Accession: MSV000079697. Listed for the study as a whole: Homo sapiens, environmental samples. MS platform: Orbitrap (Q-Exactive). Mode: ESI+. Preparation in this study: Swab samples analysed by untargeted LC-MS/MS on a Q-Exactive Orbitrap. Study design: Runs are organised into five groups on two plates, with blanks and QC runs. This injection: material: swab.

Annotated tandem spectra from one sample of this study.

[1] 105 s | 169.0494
pic 81.0704 intensité 8 C6H9+ loss of C2O4
pic 109.0287 intensité 32 C6H5O2+ loss of C2H4O2
pic 109.0651 intensité 13
pic 111.0444 intensité 9 C6H7O2+ loss of C2H2O2
pic 123.0806 intensité 7
pic 126.0313 intensité 18 C6H6O3+•
pic 141.0546 intensité 100 C7H9O3+ loss of CO
pic 142.0580 intensité 9
pic 155.0338 intensité 8 C7H7O4+ loss of CH2
pic 169.0495 intensité 72 precursor
-> The ion is C8H9O4+. (p = 1.00)

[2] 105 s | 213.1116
pic 107.0495 intensité 40 C7H7O+
pic 135.0805 intensité 29
pic 153.0909 intensité 12 C9H13O2+ loss of C2H4O2
pic 155.0702 intensité 16 C8H11O3+ loss of C3H6O
pic 163.0389 intensité 10
pic 163.0753 intensité 33 C10H11O2+ loss of CH6O2
pic 167.0702 intensité 100 C9H11O3+ loss of C2H6O
pic 168.0737 intensité 12
pic 195.1015 intensité 30 C11H15O3+ loss of H2O
pic 213.1108 intensité 14 precursor
-> The ion is C11H17O4+. Likely class: Phenols. (p = 1.00)

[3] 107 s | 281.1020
pic 81.0341 intensité 70 C5H5O+
pic 89.0602 intensité 24 C4H9O2+
pic 191.0701 intensité 17 C11H11O3+ loss of C3H6O3
pic 204.0780 intensité 21 C12H12O3+•
pic 220.0726 intensité 16 C12H12O4+•
pic 221.0806 intensité 54 C12H13O4+ loss of C2H4O2
pic 235.0960 intensité 23 C13H15O4+ loss of CH2O2
pic 263.0912 intensité 100 C14H15O5+ loss of H2O
pic 264.0947 intensité 17
pic 281.1056 intensité 28 precursor
-> The ion is C14H17O6+. (p = 0.99)

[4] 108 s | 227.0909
pic 95.0496 intensité 13 C6H7O+
pic 139.0754 intensité 19 C8H11O2+ loss of C3H4O3
pic 166.0624 intensité 22 C9H10O3+•
pic 167.0702 intensité 100 C9H11O3+ loss of C2H4O2
pic 168.0737 intensité 13
pic 178.0624 intensité 68 C10H10O3+•
pic 181.0858 intensité 19 C10H13O3+ loss of CH2O2
pic 195.0652 intensité 20 C10H11O4+ loss of CH4O
pic 209.0808 intensité 48 C11H13O4+ loss of H2O
pic 227.0906 intensité 25 precursor
-> The ion is C11H15O5+. Possibly formed in the source. (p = 1.00)

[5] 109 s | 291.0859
pic 123.0442 intensité 49 C7H7O2+
pic 124.0475 intensité 5
pic 139.0389 intensité 100 C7H7O3+
pic 140.0422 intensité 10
pic 147.0440 intensité 18 C9H7O2+
pic 161.0595 intensité 5 C10H9O2+
pic 165.0546 intensité 16 C9H9O3+
pic 179.0701 intensité 3 C10H11O3+
pic 207.0651 intensité 9 C11H11O4+ loss of C4H4O2
pic 291.0861 intensité 5 precursor
-> Level 2: epicatechin | C15H14O6 | [M+H]+ | Oc1cc(O)c2c(c1)OC(c1ccc(O)c(O)c1)C(O)C2 The spectrum does not separate it from 3`,4,4`,5,7-Pentahydroxyflavan (Oc1cc(O)c2c(c1)OC(c1ccc(O)c(O)c1)CC2O). (Phenylpropanoids and polyketides > Flavonoids)

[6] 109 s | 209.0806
pic 95.0496 intensité 13 C6H7O+
pic 99.0445 intensité 33 C5H7O2+
pic 109.0651 intensité 12 C7H9O+
pic 166.0624 intensité 20 C9H10O3+•
pic 178.0624 intensité 55 C10H10O3+•
pic 179.0338 intensité 22 C9H7O4+ loss of C2H6
pic 181.0858 intensité 17 C10H13O3+ loss of CO
pic 194.0573 intensité 100 C10H10O4+•
pic 195.0606 intensité 15
pic 209.0805 intensité 37 precursor
-> The ion is C11H13O4+. Possibly formed in the source. (p = 0.99)

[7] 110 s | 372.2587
pic 89.0602 intensité 100 C4H9O2+
pic 90.0635 intensité 6
pic 133.0860 intensité 96
pic 134.0892 intensité 6
pic 177.1120 intensité 28 C8H17O4+
pic 221.1381 intensité 6
pic 239.1488 intensité 6 C10H23O6+
pic 327.2010 intensité 84 C14H31O8+ loss of C2H7N
pic 328.2045 intensité 18
pic 372.2591 intensité 13 precursor
-> C16H38NO8+; most likely C16H34O8 as [M+NH4]+. No structure assigned. Likely class: Organooxygen compounds. (p = 0.94).
Possible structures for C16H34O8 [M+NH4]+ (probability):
CCOCCOCCOCCOCCOCCOCCOCCO 20%
none of these 80%

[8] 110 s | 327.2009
pic 87.0446 intensité 3
pic 89.0602 intensité 100 C4H9O2+
pic 90.0635 intensité 6
pic 133.0860 intensité 57
pic 134.0893 intensité 5
pic 177.1120 intensité 12 C8H17O4+
pic 283.1748 intensité 3
pic 327.2018 intensité 9 precursor
-> The ion is C14H31O8+. Likely class: Organooxygen compounds. (p = 1.00)

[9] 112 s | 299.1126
pic 185.0807 intensité 17 C9H13O4+
pic 192.0780 intensité 27 C11H12O3+•
pic 194.0573 intensité 100 C10H10O4+•
pic 197.0807 intensité 22 C10H13O4+
pic 209.0806 intensité 46 C11H13O4+ loss of C3H6O3
pic 223.0961 intensité 17 C12H15O4+ loss of C2H4O3
pic 235.0962 intensité 20 C13H15O4+ loss of CH2O2 + H2O
pic 236.0712 intensité 16
pic 251.0912 intensité 38 C13H15O5+ loss of CH4O2
pic 263.0910 intensité 16 C14H15O5+ loss of 2 H2O
-> C14H19O7+; most likely C14H18O7 as [M+H]+. No structure assigned. (p = 0.81)

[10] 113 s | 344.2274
pic 89.0602 intensité 100 C4H9O2+ (*CCOCCO)
pic 90.0634 intensité 5
pic 133.0860 intensité 74
pic 134.0892 intensité 5
pic 177.1120 intensité 18 C8H17O4+ (*CCOCCOCCOCCO)
pic 221.1381 intensité 3
pic 239.1485 intensité 3
pic 283.1750 intensité 3
pic 327.2008 intensité 39 C14H31O8+ loss of NH3
pic 328.2043 intensité 8
-> Best structure, with high confidence: heptaethylene glycol, OCCOCCOCCOCCOCCOCCOCCO (C14H30O8, [M+NH4]+). Likely class: Organooxygen compounds. (p = 0.96).
Possible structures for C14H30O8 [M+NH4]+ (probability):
heptaethylene glycol, OCCOCCOCCOCCOCCOCCOCCO 96%
none of these 4%

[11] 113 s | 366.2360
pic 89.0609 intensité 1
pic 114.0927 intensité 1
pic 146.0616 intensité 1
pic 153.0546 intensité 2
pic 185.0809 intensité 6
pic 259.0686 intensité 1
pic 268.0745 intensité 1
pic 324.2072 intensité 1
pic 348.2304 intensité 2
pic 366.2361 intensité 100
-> Not annotated.

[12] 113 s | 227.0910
pic 95.0495 intensité 16 C6H7O+
pic 99.0444 intensité 21 C5H7O2+
pic 139.0753 intensité 16 C8H11O2+ loss of C3H4O3
pic 166.0624 intensité 20 C9H10O3+•
pic 167.0702 intensité 100 C9H11O3+ loss of C2H4O2
pic 178.0623 intensité 62 C10H10O3+•
pic 181.0857 intensité 20 C10H13O3+ loss of CH2O2
pic 195.0651 intensité 22 C10H11O4+ loss of CH4O
pic 209.0807 intensité 48 C11H13O4+ loss of H2O
pic 227.0907 intensité 29 precursor
-> The ion is C11H15O5+. Possibly formed in the source. (p = 1.00)

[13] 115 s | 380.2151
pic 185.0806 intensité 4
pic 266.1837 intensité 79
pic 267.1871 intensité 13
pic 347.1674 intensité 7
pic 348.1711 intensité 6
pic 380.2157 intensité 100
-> No confident match or formula.

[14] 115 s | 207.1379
pic 85.0289 intensité 92 C4H5O2+
pic 105.0703 intensité 25 C8H9+
pic 119.0858 intensité 30 C9H11+ loss of C4H8O2
pic 123.0807 intensité 31 C8H11O+ loss of C5H8O
pic 123.1170 intensité 95 C9H15+ loss of C4H4O2
pic 147.1169 intensité 36 C11H15+ loss of C2H4O2
pic 149.0961 intensité 60 C10H13O+ loss of C3H6O
pic 178.0624 intensité 25
pic 194.0573 intensité 46
pic 207.1379 intensité 100 precursor
-> The ion is C13H19O2+. (p = 0.99)

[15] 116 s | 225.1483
pic 85.0289 intensité 88 C4H5O2+
pic 109.1014 intensité 15 C8H13+
pic 121.1013 intensité 12 C9H13+
pic 123.0806 intensité 13 C8H11O+
pic 123.1169 intensité 100 C9H15+
pic 149.0960 intensité 16 C10H13O+ loss of C3H8O2
pic 167.0701 intensité 30 C9H11O3+ loss of C4H10
pic 178.0622 intensité 13
pic 207.1377 intensité 28 C13H19O2+ loss of H2O
pic 209.0808 intensité 13
-> The ion is C13H21O3+. (p = 1.00)

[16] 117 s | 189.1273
pic 105.0702 intensité 6 C8H9+ loss of C5H8O
pic 119.0857 intensité 10 C9H11+ loss of C4H6O
pic 145.1011 intensité 20 C11H13+ loss of C2H4O
pic 147.1168 intensité 21 C11H15+ loss of C2H2O
pic 156.0934 intensité 21 C12H12+•
pic 159.1168 intensité 10 C12H15+ loss of CH2O
pic 167.9770 intensité 8
pic 171.1168 intensité 53 C13H15+ loss of H2O
pic 172.1202 intensité 8
pic 189.1273 intensité 100 precursor
-> The ion is C13H17O+. (p = 1.00)

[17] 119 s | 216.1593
pic 86.0606 intensité 35 C4H8NO+
pic 87.0446 intensité 24 C4H7O2+
pic 95.0860 intensité 10 C7H11+
pic 111.0807 intensité 12 C7H11O+
pic 130.1227 intensité 15 C7H16NO+ loss of C4H6O2
pic 139.0754 intensité 11 C8H11O2+ loss of C3H11NO
pic 181.0856 intensité 10
pic 198.1488 intensité 100 C11H20NO2+ loss of H2O
pic 199.1521 intensité 14
pic 216.1594 intensité 32 precursor
-> C11H22NO3+; most likely C11H21NO3 as [M+H]+. No structure assigned. (p = 0.92)

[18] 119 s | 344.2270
pic 89.0602 intensité 100 C4H9O2+
pic 114.0917 intensité 43
pic 123.0441 intensité 11 C7H7O2+
pic 133.0860 intensité 69
pic 177.1121 intensité 17 C8H17O4+
pic 200.1283 intensité 14
pic 214.1440 intensité 11 C11H20NO3+
pic 325.2577 intensité 12
pic 327.2007 intensité 38 C14H31O8+ loss of NH3
pic 328.2046 intensité 10
-> The ion is C14H34NO8+. Likely class: Organooxygen compounds. (p = 1.00)

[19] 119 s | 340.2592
pic 96.0812 intensité 22 C6H10N+
pic 113.1076 intensité 11 C6H13N2+
pic 114.0915 intensité 26 C6H12NO+
pic 209.1647 intensité 54 C12H21N2O+
pic 210.1679 intensité 9
pic 226.1910 intensité 7 C12H24N3O+
pic 227.1751 intensité 24 C12H23N2O2+
pic 322.2486 intensité 100 C18H32N3O2+ loss of H2O
pic 323.2518 intensité 25
pic 340.2592 intensité 98 precursor
-> The ion is C18H34N3O3+. Likely class: Lactams. (p = 0.99)

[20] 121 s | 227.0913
pic 95.0860 intensité 11 C7H11+
pic 123.0441 intensité 10 C7H7O2+
pic 123.0805 intensité 11 C8H11O+
pic 140.0468 intensité 41 C7H8O3+•
pic 155.0702 intensité 82 C8H11O3+ loss of C3H4O2
pic 167.0701 intensité 23 C9H11O3+ loss of C2H4O2
pic 181.0494 intensité 100 C9H9O4+ loss of C2H6O
pic 182.0529 intensité 11
pic 209.0807 intensité 29 C11H13O4+ loss of H2O
pic 227.0910 intensité 26 precursor
-> The ion is C11H15O5+. Likely class: Organooxygen compounds. (p = 1.00)

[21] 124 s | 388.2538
pic 87.0446 intensité 4 C4H7O2+
pic 89.0602 intensité 100 C4H9O2+ (*CCOCCO)
pic 90.0635 intensité 5
pic 133.0860 intensité 66
pic 134.0893 intensité 4
pic 177.1120 intensité 21 C8H17O4+ (*CCOCCOCCOCCO)
pic 221.1386 intensité 3
pic 327.2007 intensité 3
pic 371.2273 intensité 27 C16H35O9+ loss of NH3
pic 372.2306 intensité 7
-> Best structure, with high confidence: Octaethylene glycol, OCCOCCOCCOCCOCCOCCOCCOCCO (C16H34O9, [M+NH4]+). Likely class: Organooxygen compounds. (p = 0.90).
Possible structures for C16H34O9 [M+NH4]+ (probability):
Octaethylene glycol, OCCOCCOCCOCCOCCOCCOCCOCCO 90%
none of these 10%

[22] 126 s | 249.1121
pic 114.0916 intensité 14
pic 129.0700 intensité 7 C10H9+
pic 131.0856 intensité 12 C10H11+
pic 159.0805 intensité 21 C11H11O+ loss of C3H6O3
pic 161.0960 intensité 7 C11H13O+ loss of C3H4O3
pic 187.0754 intensité 18 C12H11O2+ loss of C2H6O2
pic 189.0910 intensité 11 C12H13O2+ loss of C2H4O2
pic 204.0782 intensité 9 C12H12O3+•
pic 231.1016 intensité 9 C14H15O3+ loss of H2O
pic 249.1120 intensité 100 precursor
-> The ion is C14H17O4+. (p = 1.00)

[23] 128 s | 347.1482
pic 137.0596 intensité 23 C8H9O2+
pic 147.0440 intensité 38 C9H7O2+
pic 149.0597 intensité 23 C9H9O2+
pic 167.0702 intensité 73 C9H11O3+
pic 175.0753 intensité 90 C11H11O2+
pic 181.0858 intensité 76 C10H13O3+
pic 211.0753 intensité 100 C14H11O2+
pic 212.0786 intensité 20
pic 253.0856 intensité 20 C16H13O3+ loss of C3H10O3
pic 301.1063 intensité 28 C17H17O5+ loss of C2H6O
-> The ion is C19H23O6+. (p = 0.99)

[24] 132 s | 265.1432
pic 95.0496 intensité 14 C6H7O+
pic 111.0444 intensité 38 C6H7O2+
pic 145.1012 intensité 14 C11H13+
pic 147.0805 intensité 21 C10H11O+
pic 159.0804 intensité 17 C11H11O+
pic 159.1167 intensité 15 C12H15+
pic 175.0753 intensité 36 C11H11O2+ loss of C4H10O2
pic 187.1117 intensité 17 C13H15O+ loss of C2H6O3
pic 193.0859 intensité 51 C11H13O3+ loss of C4H8O
pic 265.1431 intensité 100 precursor
-> The ion is C15H21O4+. (p = 1.00)

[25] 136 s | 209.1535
pic 93.0703 intensité 57 C7H9+
pic 99.0444 intensité 96 C5H7O2+
pic 99.0808 intensité 48 C6H11O+
pic 109.1014 intensité 50 C8H13+
pic 123.0806 intensité 100 C8H11O+ loss of C5H10O
pic 133.1012 intensité 85
pic 151.1117 intensité 93 C10H15O+ loss of C3H6O
pic 153.0909 intensité 74 C9H13O2+ loss of C4H8
pic 167.0701 intensité 65
pic 209.1534 intensité 52 precursor
-> Level 4: C13H21O2+.

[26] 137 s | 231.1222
pic 83.0861 intensité 100 C6H11+
pic 111.0807 intensité 62 C7H11O+
pic 129.0911 intensité 14 C7H13O2+
pic 139.0753 intensité 11 C8H11O2+ loss of C3H8O3
pic 157.0858 intensité 34 C8H13O3+ loss of C3H6O2
pic 175.0964 intensité 93 C8H15O4+ loss of C3H4O
pic 184.1695 intensité 42
pic 185.1730 intensité 12
pic 213.1119 intensité 46 C11H17O4+ loss of H2O
pic 231.1223 intensité 63 precursor
-> C11H19O5+; most likely C11H18O5 as [M+H]+. No structure assigned. (p = 0.81).
Possible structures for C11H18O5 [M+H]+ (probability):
8-(oxiran-2-ylmethoxy)-8-oxooctanoic acid, O=C(O)CCCCCCC(=O)OCC1CO1 23%
none of these 77%

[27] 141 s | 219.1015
pic 129.0700 intensité 11 C10H9+ loss of C3H6O3
pic 131.0855 intensité 19 C10H11+ loss of C3H4O3
pic 141.0698 intensité 12 C11H9+ loss of C2H6O3
pic 157.0648 intensité 13 C11H9O+ loss of C2H6O2
pic 159.0804 intensité 24 C11H11O+ loss of C2H4O2
pic 174.0675 intensité 34 C11H10O2+•
pic 189.0909 intensité 86 C12H13O2+ loss of CH2O
pic 190.0942 intensité 14
pic 201.0909 intensité 33 C13H13O2+ loss of H2O
pic 219.1014 intensité 100 precursor
-> The ion is C13H15O3+. Possibly formed in the source. (p = 1.00)

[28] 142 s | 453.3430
pic 96.0812 intensité 13 C6H10N+
pic 114.0916 intensité 37 C6H12NO+
pic 209.1647 intensité 42 C12H21N2O+
pic 226.1912 intensité 13 C12H24N3O+
pic 228.1591 intensité 12 C12H22NO3+
pic 322.2484 intensité 37 C18H32N3O2+
pic 323.2525 intensité 9
pic 435.3326 intensité 66 C24H43N4O3+ loss of H2O
pic 436.3357 intensité 23
pic 453.3431 intensité 100 precursor
-> The ion is C24H45N4O4+. Likely class: Lactams. (p = 0.99)

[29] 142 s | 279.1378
pic 107.0494 intensité 11 C7H7O+
pic 117.0701 intensité 8 C9H9+
pic 199.0753 intensité 10 C13H11O2+ loss of C6H8
pic 211.0752 intensité 59 C14H11O2+ loss of C5H8
pic 212.0786 intensité 11
pic 225.0908 intensité 54 C15H13O2+ loss of C4H6
pic 226.0941 intensité 11
pic 237.0908 intensité 56 C16H13O2+ loss of C3H6
pic 238.0946 intensité 12
pic 279.1379 intensité 100 precursor
-> The ion is C19H19O2+. (p = 0.99)

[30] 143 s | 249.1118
pic 129.0701 intensité 7 C10H9+
pic 131.0856 intensité 10 C10H11+
pic 157.0647 intensité 6 C11H9O+ loss of C3H8O3
pic 159.0804 intensité 22 C11H11O+ loss of C3H6O3
pic 161.0960 intensité 7 C11H13O+ loss of C3H4O3
pic 187.0753 intensité 19 C12H11O2+ loss of C2H6O2
pic 189.0910 intensité 11 C12H13O2+ loss of C2H4O2
pic 204.0780 intensité 10 C12H12O3+•
pic 231.1014 intensité 8 C14H15O3+ loss of H2O
pic 249.1119 intensité 100 precursor
-> The ion is C14H17O4+. Possibly formed in the source. (p = 1.00)

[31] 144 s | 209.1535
pic 93.0703 intensité 39 C7H9+
pic 99.0445 intensité 61 C5H7O2+
pic 99.0808 intensité 49 C6H11O+
pic 109.1015 intensité 30 C8H13+
pic 123.0806 intensité 100 C8H11O+ loss of C5H10O
pic 125.0962 intensité 37 C8H13O+ loss of C5H8O
pic 133.1012 intensité 59
pic 151.1117 intensité 89 C10H15O+ loss of C3H6O
pic 153.0909 intensité 38 C9H13O2+ loss of C4H8
pic 209.1530 intensité 30 precursor
-> The ion is C13H21O2+. (p = 1.00)

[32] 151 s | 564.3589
pic 87.0446 intensité 17 C4H7O2+
pic 89.0602 intensité 100 C4H9O2+
pic 90.0644 intensité 4
pic 114.0915 intensité 12
pic 131.0706 intensité 5 C6H11O3+
pic 133.0860 intensité 66
pic 134.0894 intensité 5
pic 177.1120 intensité 21 C8H17O4+
pic 181.0492 intensité 6 C9H9O4+
pic 547.3336 intensité 9 C24H51O13+ loss of NH3
-> The ion is C24H54NO13+. Likely class: Organooxygen compounds. (p = 1.00)

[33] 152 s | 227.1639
pic 99.0444 intensité 13 C5H7O2+
pic 99.0808 intensité 18
pic 109.1015 intensité 100 C8H13+
pic 123.0806 intensité 30 C8H11O+
pic 127.1118 intensité 37 C8H15O+
pic 133.1012 intensité 12
pic 149.1324 intensité 14 C11H17+ loss of C2H6O3
pic 151.1117 intensité 53 C10H15O+ loss of C3H8O2
pic 191.1429 intensité 18 C13H19O+ loss of 2 H2O
pic 209.1533 intensité 35 C13H21O2+ loss of H2O
-> Level 3: related to the [M+H]+ ion of 7-methylidene-10-oxo-4-propan-2-ylundec-5-enoic acid, C=C(C=CC(CCC(=O)O)C(C)C)CCC(C)=O, with -C2H2 (-26.0157 Da). So [M+H]+ of C13H22O3. The scaffold is a hypothesis.

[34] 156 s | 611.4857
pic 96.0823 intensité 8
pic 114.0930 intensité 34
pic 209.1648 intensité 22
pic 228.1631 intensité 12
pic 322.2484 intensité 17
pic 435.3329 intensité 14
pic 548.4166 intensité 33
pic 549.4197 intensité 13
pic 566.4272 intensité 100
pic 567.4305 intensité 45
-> Unknown.

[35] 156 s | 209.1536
pic 99.0445 intensité 43 C5H7O2+
pic 107.0859 intensité 42 C8H11+
pic 109.1015 intensité 71 C8H13+
pic 123.0806 intensité 89 C8H11O+ loss of C5H10O
pic 133.1012 intensité 100
pic 135.1168 intensité 44 C10H15+ loss of C3H6O2
pic 137.0961 intensité 53 C9H13O+ loss of C4H8O
pic 149.1325 intensité 30 C11H17+ loss of C2H4O2
pic 151.1117 intensité 84 C10H15O+ loss of C3H6O
pic 209.1532 intensité 41 precursor
-> The ion is C13H21O2+. (p = 1.00)

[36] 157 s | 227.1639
pic 99.0445 intensité 28 C5H7O2+
pic 99.0808 intensité 20 C6H11O+
pic 109.1015 intensité 93 C8H13+
pic 123.0806 intensité 51 C8H11O+
pic 125.0962 intensité 100 C8H13O+
pic 127.1118 intensité 37 C8H15O+
pic 133.1012 intensité 27
pic 151.1117 intensité 67 C10H15O+ loss of C3H8O2
pic 191.1429 intensité 30 C13H19O+ loss of 2 H2O
pic 209.1534 intensité 69 C13H21O2+ loss of H2O
-> C13H23O3+; most likely C13H22O3 as [M+H]+. No structure assigned. (p = 0.90).
Possible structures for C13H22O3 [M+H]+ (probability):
6,6-dimethyl-2,5,10-undecanetrione, CC(=O)CCCC(C)(C)C(=O)CCC(C)=O 19%
none of these 81%

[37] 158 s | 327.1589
pic 114.0916 intensité 24
pic 131.0491 intensité 14 C9H7O+
pic 133.0648 intensité 39 C9H9O+
pic 137.0596 intensité 100 C8H9O2+
pic 138.0629 intensité 10
pic 151.0753 intensité 15 C9H11O2+
pic 163.0752 intensité 73 C10H11O2+
pic 164.0786 intensité 10
pic 295.1325 intensité 13 C19H19O3+ loss of CH4O
pic 327.1587 intensité 10 precursor
-> The ion is C20H23O4+. (p = 1.00)

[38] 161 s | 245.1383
pic 83.0861 intensité 22 C6H11+
pic 97.1016 intensité 80 C7H13+
pic 107.0858 intensité 20 C8H11+
pic 125.0962 intensité 100 C8H13O+
pic 171.1015 intensité 18 C9H15O3+ loss of C3H6O2
pic 189.1120 intensité 87 C9H17O4+ loss of C3H4O
pic 190.1154 intensité 11
pic 198.1851 intensité 20
pic 227.1276 intensité 34 C12H19O4+ loss of H2O
pic 245.1381 intensité 79 precursor
-> The ion is C12H21O5+. (p = 0.99)
